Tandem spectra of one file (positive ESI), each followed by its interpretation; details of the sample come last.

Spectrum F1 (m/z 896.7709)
DOMINANT at m/z 551.5031 [C35H67O4+].
MAJOR at m/z 623.4963.
MINOR at m/z 95.0854 [C7H11+].
TRACE at m/z 489.8099, 465.8099, 117.0700 [C9H9+], 83.0854 [C6H11+], 71.0855 [C5H11+].
Tentative composition C57H102NO6+.

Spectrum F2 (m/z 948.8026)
DOMINANT at m/z 603.5327 [C39H71O4+].
MAJOR at m/z 649.5171 [C43H69O4+].
MINOR at m/z 95.0854 [C7H11+], 79.0541 [C6H7+], 121.1006 [C9H13+], 115.0551, 236.7969, 76.9757.
Lipid: TG 58:8 (C61H102O6, [M+NH4]+).

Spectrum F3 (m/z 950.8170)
DOMINANT at m/z 651.5281.
MAJOR at m/z 424.0995, 603.5330 [C39H71O4+], 728.7742, 780.0252, 257.1854, 492.1345.
MINOR at m/z 355.2033 [C26H27O+].
triacylglycerol; TG 58:7; C61H104O6; [M+NH4]+.

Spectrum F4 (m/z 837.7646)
DOMINANT at m/z 59.0605 [C2H7N2+].
MINOR at m/z 201.9261, 339.8298, 71.0851 [C5H11+].
Composition C51H101N2O6+; not identified further. Another ion of the same compound would help confirm this.

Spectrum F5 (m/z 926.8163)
DOMINANT at m/z 605.5496 [C39H73O4+].
MAJOR at m/z 625.5242, 653.5496 [C43H73O4+], 579.5334 [C37H71O4+], 627.5305 [C41H71O4+].
MINOR at m/z 203.1787 [C15H23+], 95.0851 [C7H11+], 81.0695 [C6H9+], 121.1007 [C9H13+], 287.2360 [C20H31O+], 187.1483 [C14H19+], 255.1519, 319.7029, 265.2538, 755.1418, 159.1164 [C12H15+], 109.1004 [C8H13+], 133.1004 [C10H13+], 400.9706, 249.2093.
Composition C59H108NO6+; not identified further. Likely class: Glycerolipids.

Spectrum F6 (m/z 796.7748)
DOMINANT at m/z 523.5065 [C34H67O3+], 509.4887.
MAJOR at m/z 404.8456, 57.0701 [C4H9+], 71.0854 [C5H11+], 537.5209 [C35H69O3+], 57.0336 [C3H5O+], 85.1014 [C6H13+], 551.5348, 268.7460, 102.1274, 390.9430, 205.8483.
MINOR at m/z 271.3032, 75.8922, 89.8773.
Composition C50H102NO5+; not identified further. Likely class: Glycerolipids.

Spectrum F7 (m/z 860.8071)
DOMINANT at m/z 587.5378 [C39H71O3+].
MAJOR at m/z 537.5195, 71.0855 [C5H11+], 85.1010 [C6H13+].
MINOR at m/z 563.5381 [C37H71O3+], 671.7256, 601.5170, 580.3478, 515.1512.
Composition C55H106NO5+; not identified further. Likely class: Glycerolipids.

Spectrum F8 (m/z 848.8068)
DOMINANT at m/z 575.5389 [C38H71O3+].
MAJOR at m/z 563.5309, 549.5221 [C36H69O3+].
MINOR at m/z 589.5508, 83.0852 [C6H11+], 97.1011 [C7H13+], 577.5551 [C38H73O3+], 553.4810 [C34H65O5+], 266.8574, 251.0358, 151.8698, 91.9329, 109.9637, 72.9956, 104.0113, 99.0137.
Tentative composition C54H106NO5+.

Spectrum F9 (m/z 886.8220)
DOMINANT at m/z 565.5577 [C40H71N+•].
MAJOR at m/z 613.5516 [C41H73O3+], 603.5361, 71.0854 [C5H11+].
MINOR at m/z 601.5191 [C39H69O4+], 815.4843, 85.1007 [C6H13+], 534.7322, 477.1626, 395.9004, 239.2358 [C16H31O+], 99.1167 [C7H15+], 108.0030.
Composition C57H108NO5+; not identified further. Likely class: Glycerolipids.

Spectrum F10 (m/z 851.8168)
DOMINANT at m/z 59.0605 [C2H7N2+].
TRACE at m/z 844.1371, 635.9249, 804.9227, 449.2101, 260.3127, 118.9842.
Composition C53H107N2O5+; not identified further. Another ion of the same compound would help confirm this.

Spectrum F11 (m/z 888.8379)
DOMINANT at m/z 615.5701 [C41H75O3+].
MAJOR at m/z 71.0854 [C5H11+], 85.1009 [C6H13+].
MINOR at m/z 565.5597, 601.5144, 537.5208 [C35H69O3+], 88.8607, 777.0820, 101.1123, 105.8738.
C57H110NO5+; most likely C57H106O5 as [M+NH4]+. No structure assigned. Likely class: Glycerolipids.

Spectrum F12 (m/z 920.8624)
DOMINANT at m/z 619.5648 [C40H75O4+], 621.5818 [C40H77O4+].
MAJOR at m/z 605.5502 [C39H73O4+], 647.5974 [C42H79O4+], 633.5794 [C41H77O4+], 591.5324 [C38H71O4+].
MINOR at m/z 607.5621 [C39H75O4+], 74.0964, 593.5467 [C38H73O4+], 95.0854 [C7H11+], 83.0856 [C6H11+].
TRACE at m/z 797.6341, 606.0706, 97.1012 [C7H13+], 344.2647, 457.5431, 239.2344, 145.0355, 72.9213.
Composition C58H114NO6+; not identified further. Likely class: Glycerolipids.

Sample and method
Species: Homo sapiens
MS platform: Thermo Q Exactive Orbitrap
Sample: genotype: THEM6 overexpression; material: prostate cancer cells; extract: butanol-methanol 1:1; strain: CWR22res; chromatography: Reversed phase; Acquity CSH C18 (100 x 2.1mm, 1.7um); condition: CWR22res_T6_OE
Data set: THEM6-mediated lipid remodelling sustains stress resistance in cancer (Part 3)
